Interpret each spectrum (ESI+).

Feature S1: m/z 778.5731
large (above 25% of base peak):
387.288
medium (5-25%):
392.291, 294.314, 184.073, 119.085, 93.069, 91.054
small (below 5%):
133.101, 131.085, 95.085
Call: Assigned ions: 392.291 C20H43NO4P+, 387.288 C25H39O3+, 294.314 C20H40N+, 184.073 C5H15NO4P+. [M+H]+ of PE O-40:6, C45H80NO7P; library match, given at the level the spectrum supports. Sum composition; the individual chains are not resolved. (ether phosphatidylethanolamine). Retention time: 60.1 min.

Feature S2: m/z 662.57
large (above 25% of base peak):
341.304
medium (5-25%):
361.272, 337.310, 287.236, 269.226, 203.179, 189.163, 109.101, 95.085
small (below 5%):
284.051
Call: [M+NH4]+ of DG 18:0_20:4, C41H72O5; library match, given at the level the spectrum supports. Chain lengths come from the fragments; sn-positions and double-bond positions are open. Retention time: 62.5 min.

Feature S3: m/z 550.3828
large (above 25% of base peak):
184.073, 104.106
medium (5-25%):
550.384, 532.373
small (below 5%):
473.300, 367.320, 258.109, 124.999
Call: Assigned ions: 532.373 C28H55NO6P+, 184.073 C5H15NO4P+, 104.106 C5H14NO+. LPC 20:1, C28H56NO7P, [M+H]+; lysophosphatidylcholine by its class-specific fragments. The chain is known only by its carbons and double bonds. Retention time: 24.7 min.

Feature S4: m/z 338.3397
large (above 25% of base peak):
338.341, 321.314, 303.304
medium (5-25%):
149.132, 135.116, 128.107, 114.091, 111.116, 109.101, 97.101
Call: Main product ions: 321.314 C22H41O+, 303.304 C22H39+, 97.101 C7H13+. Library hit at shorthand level: FA 22:1 amide | C22H43NO | [M+H]+. The chain is known only by its carbons and double bonds. Compound class: fatty acid amide. Retention time: 36.4 min.

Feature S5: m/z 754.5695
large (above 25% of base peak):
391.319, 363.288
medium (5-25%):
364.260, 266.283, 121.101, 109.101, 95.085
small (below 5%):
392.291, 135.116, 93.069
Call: Peaks explained: 391.319 C25H43O3+, 364.260 C18H39NO4P+, 363.288 C23H39O3+, 266.283 C18H36N+. Lipid PE O-38:4 (C43H80NO7P, [M+H]+), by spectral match. Retention time: 59.9 min.

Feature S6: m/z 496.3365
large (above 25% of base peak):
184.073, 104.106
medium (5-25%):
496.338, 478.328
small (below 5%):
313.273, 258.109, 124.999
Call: Fragment formulas: 478.328 C24H49NO6P+, 184.073 C5H15NO4P+, 104.106 C5H14NO+. lysophosphatidylcholine; LPC 16:0; C24H50NO7P; [M+H]+. Retention time: 19.3 min.

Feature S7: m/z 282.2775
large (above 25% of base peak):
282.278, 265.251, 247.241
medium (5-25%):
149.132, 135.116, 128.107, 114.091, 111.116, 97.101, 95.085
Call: Losses: H3N (ammonia) to 265.251. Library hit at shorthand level: FA 18:1 amide | C18H35NO | [M+H]+. (fatty acid amide). Retention time: 24.4 min.

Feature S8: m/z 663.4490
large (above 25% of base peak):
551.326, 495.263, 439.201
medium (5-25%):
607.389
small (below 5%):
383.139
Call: [M+H]+, C42H63O4P, CC(C)(C)c1ccc(OP(=O)(Oc2ccc(C(C)(C)C)cc2C(C)(C)C)Oc2ccc(C(C)(C)C)cc2C(C)(C)C)c(C(C)(C)C)c1, Tris(2,4-di-tert-butylphenyl)phosphate [level 2] Isomers are not excluded. Belongs to Organic acids and derivatives > Organic phosphoric acids and derivatives. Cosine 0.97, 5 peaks. Retention time: 36.2 min.

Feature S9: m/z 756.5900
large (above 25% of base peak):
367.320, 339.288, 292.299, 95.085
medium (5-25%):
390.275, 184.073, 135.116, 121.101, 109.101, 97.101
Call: Fragment formulas: 367.320 C23H43O3+, 292.299 C20H38N+. [M+H]+ of C43H82NO7P. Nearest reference: PE O-38:3; the fit is partial. Only the total of carbons and double bonds is known. Compound class: ether phosphatidylethanolamine. Retention time: 61.2 min.

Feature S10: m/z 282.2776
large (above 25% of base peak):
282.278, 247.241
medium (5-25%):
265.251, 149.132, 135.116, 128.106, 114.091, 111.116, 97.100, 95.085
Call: Losses: H3N (ammonia) to 265.251. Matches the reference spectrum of FA 18:1 amide: C18H35NO, ion [M+H]+. Class: fatty acid amide. Retention time: 26.4 min.

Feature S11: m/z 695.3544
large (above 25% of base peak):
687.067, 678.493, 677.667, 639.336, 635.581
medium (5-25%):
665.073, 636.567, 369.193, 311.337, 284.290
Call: Unknown. Retention time: 23.2 min.

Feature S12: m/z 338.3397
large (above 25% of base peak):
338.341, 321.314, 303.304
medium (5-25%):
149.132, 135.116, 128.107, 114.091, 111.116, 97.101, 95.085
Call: Assigned ions: 321.314 C22H41O+, 303.304 C22H39+, 97.101 C7H13+. Lipid FA 22:1 amide (C22H43NO, [M+H]+), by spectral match. Double-bond position and branching are not determined. Class: fatty acid amide. Retention time: 37.5 min.

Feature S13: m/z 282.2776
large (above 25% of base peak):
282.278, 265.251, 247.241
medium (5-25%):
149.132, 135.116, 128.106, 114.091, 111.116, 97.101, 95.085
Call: Losses: H3N (ammonia) to 265.251. C18H35NO, seen as [M+H]+: FA 18:1 amide. Double-bond position and branching are not determined. Retention time: 25.4 min.

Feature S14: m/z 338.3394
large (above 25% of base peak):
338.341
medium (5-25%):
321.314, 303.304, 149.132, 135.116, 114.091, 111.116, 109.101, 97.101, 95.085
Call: The precursor loses H3N (ammonia) to 321.314. FA 22:1 amide, C22H43NO, [M+H]+ (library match). Double-bond position and branching are not determined. Belongs to fatty acid amide. Retention time: 35.4 min.

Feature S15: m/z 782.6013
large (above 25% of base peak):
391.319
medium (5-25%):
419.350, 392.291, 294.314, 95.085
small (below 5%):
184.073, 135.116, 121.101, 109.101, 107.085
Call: Assigned ions: 391.319 C25H43O3+, 294.314 C20H40N+, 121.101 C9H13+, 109.101 C8H13+, 107.085 C8H11+, 95.085 C7H11+. Level 3: C45H84NO7P | [M+H]+ | PE O-40:4 or isomer. Retention time: 62.6 min.

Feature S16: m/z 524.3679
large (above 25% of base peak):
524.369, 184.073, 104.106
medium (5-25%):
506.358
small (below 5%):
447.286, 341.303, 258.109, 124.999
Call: Fragment formulas: 184.073 C5H15NO4P+, 104.106 C5H14NO+. Lipid: LPC 18:0 (C26H54NO7P, [M+H]+). Branching and the place of the chain on the backbone are not determined. Retention time: 24.3 min.

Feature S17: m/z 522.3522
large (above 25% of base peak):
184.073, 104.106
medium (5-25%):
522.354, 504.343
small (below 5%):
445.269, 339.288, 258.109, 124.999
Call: Fragment formulas: 504.343 C26H51NO6P+, 184.073 C5H15NO4P+, 104.106 C5H14NO+. lysophosphatidylcholine; LPC 18:1; C26H52NO7P; [M+H]+. Retention time: 19.5 min.

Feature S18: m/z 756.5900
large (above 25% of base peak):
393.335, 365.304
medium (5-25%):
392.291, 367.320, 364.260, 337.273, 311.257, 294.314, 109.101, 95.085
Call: Fragments: 393.335 C25H45O3+, 367.320 C23H43O3+, 365.304 C23H41O3+. PE O-38:3, C43H82NO7P, [M+H]+ (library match). Only the total of carbons and double bonds is known. Retention time: 62.3 min.

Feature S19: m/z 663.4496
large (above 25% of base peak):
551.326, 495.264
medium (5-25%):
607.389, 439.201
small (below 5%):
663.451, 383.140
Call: Fragment formulas: 607.389 C38H56O4P+, 551.326 C34H48O4P+, 495.264 C30H40O4P+, 439.201 C26H32O4P+, 383.140 C22H24O4P+. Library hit: Tris(2,4-di-tert-butylphenyl)phosphate; C42H63O4P; [M+H]+; CC(C)(C)c1ccc(OP(=O)(Oc2ccc(C(C)(C)C)cc2C(C)(C)C)Oc2ccc(C(C)(C)C)cc2C(C)(C)C)c(C(C)(C)C)c1. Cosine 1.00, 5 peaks. Retention time: 62.4 min.

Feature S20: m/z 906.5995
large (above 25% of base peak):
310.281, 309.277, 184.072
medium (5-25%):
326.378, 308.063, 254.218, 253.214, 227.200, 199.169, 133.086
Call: Lipid: PC 46:12 (C54H84NO8P, [M+H]+). Only the total of carbons and double bonds is known. Retention time: 52.8 min.

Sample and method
Organism: Homo sapiens
Mass spectrometer: LTQ Orbitrap Velos
Preparation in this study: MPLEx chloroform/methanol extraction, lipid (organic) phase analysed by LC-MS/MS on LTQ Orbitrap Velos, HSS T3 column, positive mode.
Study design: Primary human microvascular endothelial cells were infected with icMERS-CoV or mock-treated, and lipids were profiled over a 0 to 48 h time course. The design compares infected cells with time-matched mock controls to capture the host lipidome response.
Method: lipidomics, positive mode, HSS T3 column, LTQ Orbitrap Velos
Extract: MPLEx chloroform phase (lipids)
Treatment: mock infection
Material: primary human microvascular endothelial cells
Time: 48 h
Study: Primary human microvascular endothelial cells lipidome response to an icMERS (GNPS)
